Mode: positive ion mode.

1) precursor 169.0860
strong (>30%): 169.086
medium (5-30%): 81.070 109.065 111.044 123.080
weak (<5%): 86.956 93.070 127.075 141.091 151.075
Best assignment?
C9H13O3+; most likely C9H12O3 as [M+H]+. No structure assigned. (p = 0.80). tR 395 s.
Fragment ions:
  81.070: C6H9+
  93.070: C7H9+
  109.065: C7H9O+
  111.044: C6H7O2+
  127.075: C7H11O2+
  141.091: C8H13O2+
  151.075: C9H11O2+
  169.086: C9H13O3+ (precursor)
Ranked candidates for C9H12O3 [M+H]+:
  3-methyl-2-(3-oxobutyl)-2H-furan-5-one, CC(=O)CCC1OC(=O)C=C1C, p=21%
  3,5-dimethyl-5-(2-oxopropyl)furan-2-one, CC(=O)CC1(C)C=C(C)C(=O)O1, p=14%
  CC(=O)CCC1=C(C)COC1=O (in silico), p=5%
  something else, p=60%

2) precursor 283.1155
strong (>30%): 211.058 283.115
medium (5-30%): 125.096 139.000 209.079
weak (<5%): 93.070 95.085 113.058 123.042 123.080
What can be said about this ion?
C12H20NaO6+; most likely C12H20O6 as [M+Na]+. No structure assigned. (p = 0.96). tR 408 s.
Fragment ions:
  93.070: C7H9+
  95.085: C7H11+
  113.058: C4H10NaO2+
  125.096: C8H13O+
  139.000: C4H4NaO4+
  209.079: C9H14NaO4+
  211.058: C8H12NaO5+
  283.115: C12H20NaO6+ (precursor)

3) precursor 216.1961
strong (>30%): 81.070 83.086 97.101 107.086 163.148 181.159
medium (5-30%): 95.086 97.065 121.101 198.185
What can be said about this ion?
The ion is C12H26NO2+. (p = 1.00). tR 407 s.
Fragment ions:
  81.070: C6H9+
  83.086: C6H11+
  95.086: C7H11+
  97.065: C6H9O+
  97.101: C7H13+
  107.086: C8H11+
  121.101: C9H13+
  163.148: C12H19+
  181.159: C12H21O+
  198.185: C12H24NO+

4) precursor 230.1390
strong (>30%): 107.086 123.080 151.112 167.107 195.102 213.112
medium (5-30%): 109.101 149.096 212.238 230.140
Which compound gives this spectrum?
The ion is C11H20NO4+. (p = 1.00). tR 392 s.
Fragment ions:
  107.086: C8H11+
  109.101: C8H13+
  149.096: C10H13O+
  151.112: C10H15O+
  167.107: C10H15O2+
  195.102: C11H15O3+
  213.112: C11H17O4+
  230.140: C11H20NO4+ (precursor)

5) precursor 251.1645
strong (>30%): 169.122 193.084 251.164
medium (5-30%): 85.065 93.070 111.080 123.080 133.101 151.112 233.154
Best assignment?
The ion is C15H23O3+. (p = 1.00). tR 386 s.
Fragment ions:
  85.065: C5H9O+
  93.070: C7H9+
  111.080: C7H11O+
  133.101: C10H13+
  151.112: C10H15O+
  169.122: C10H17O2+
  233.154: C15H21O2+
  251.164: C15H23O3+ (precursor)

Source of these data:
Study organism: Coral
Instrument: Q Exactive
Project: Coral Organelles
